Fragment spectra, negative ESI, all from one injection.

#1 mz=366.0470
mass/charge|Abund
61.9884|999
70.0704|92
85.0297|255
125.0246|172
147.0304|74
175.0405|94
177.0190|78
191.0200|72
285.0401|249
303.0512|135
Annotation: Ion formula probably C15H12NO10-. Estimated probability 0.83. Energy setting: 27.5.
Assigned peaks: 85.0297: C4H5O2-; 125.0246: C6H5O3-; 147.0304: C5H7O5-; 175.0405: C10H7O3- (loss of C5H5NO7); 177.0190: C9H5O4- (loss of C6H7NO6); 191.0200: C6H7O7- (loss of C9H5NO3)

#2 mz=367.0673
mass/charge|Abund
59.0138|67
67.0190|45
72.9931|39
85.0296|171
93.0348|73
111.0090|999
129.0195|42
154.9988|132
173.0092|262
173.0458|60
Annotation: C16H15O10-; most likely C16H16O10 as [M-H]-. No structure assigned. Estimated probability 1.00. Energy setting: 27.5.
Assigned peaks: 59.0138: C2H3O2-; 67.0190: C4H3O-; 85.0296: C4H5O2-; 93.0348: C6H5O-; 111.0090: C5H3O3-; 129.0195: C5H5O4-; 173.0092: C6H5O6- (loss of C10H10O4); 173.0458: C7H9O5- (loss of C9H6O5)
Structure candidates for C16H16O10 [M-H]-, most likely first: COc1cc(C=CC(=O)OC(C(=O)O)C(CC(=O)O)C(=O)O)ccc1O (in silico) 16%; COc1cc(C=CC(=O)OC(=O)CC(O)(CC(=O)O)C(=O)O)ccc1O 4%; not listed 80%

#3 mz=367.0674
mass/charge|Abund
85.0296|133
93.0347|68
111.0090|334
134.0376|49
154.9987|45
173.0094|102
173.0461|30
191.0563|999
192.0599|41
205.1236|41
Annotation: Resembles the [M-H]- spectrum of 1-Caffeoylquinic acid (O=C(C=Cc1ccc(O)c(O)c1)OC1(C(=O)O)CC(O)C(O)C(O)C1, m/z 353.0878); the precursor differs by +O -H2. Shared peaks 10, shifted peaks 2. That gives C16H16O10 ([M-H]-). The scaffold is a hypothesis. Energy setting: 27.5.
Assigned peaks: 85.0296: C4H5O2-; 93.0347: C6H5O-; 111.0090: C5H3O3-; 173.0461: C7H9O5- (loss of C9H6O5)

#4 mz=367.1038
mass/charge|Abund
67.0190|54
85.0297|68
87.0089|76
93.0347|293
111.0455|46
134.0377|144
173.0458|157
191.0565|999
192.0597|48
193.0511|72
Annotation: [M-H]- of 3-O-Feruloylquinic acid (C17H20O9); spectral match. O(C)c1cc(C=CC(=O)OC2CC(O)(C(=O)O)CC(O)C2O)ccc1O. Energy setting: 27.5.
Assigned peaks: 67.0190: C4H3O-; 85.0297: C4H5O2-; 87.0089: C3H3O3-; 93.0347: C6H5O-; 111.0455: C6H7O2-; 134.0377: C8H6O2-•; 173.0458: C7H9O5- (*C1CC(O)(C(=O)O)CC(O)C1O); 191.0565: C7H11O6- quinate; 193.0511: C10H9O4- (*OC(=O)C=Cc1ccc(O)c(OC)c1)

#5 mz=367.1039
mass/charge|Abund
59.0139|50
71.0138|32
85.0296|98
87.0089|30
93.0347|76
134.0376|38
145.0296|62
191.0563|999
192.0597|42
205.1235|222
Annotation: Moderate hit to 3-O-Feruloylquinic acid, COc1cc(C=CC(=O)OC2CC(O)(C(=O)O)CC(O)C2O)ccc1O; C17H20O9 as [M-H]-. The formula is firmer than the structure. Energy setting: 27.5.
Assigned peaks: 59.0139: C2H3O2-; 71.0138: C3H3O2-; 85.0296: C4H5O2-; 87.0089: C3H3O3-; 93.0347: C6H5O-; 191.0563: C7H11O6- (loss of C10H8O3)

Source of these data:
Source given for the study: Platycodon grandiflorus
MS platform: Q Exactive
Title: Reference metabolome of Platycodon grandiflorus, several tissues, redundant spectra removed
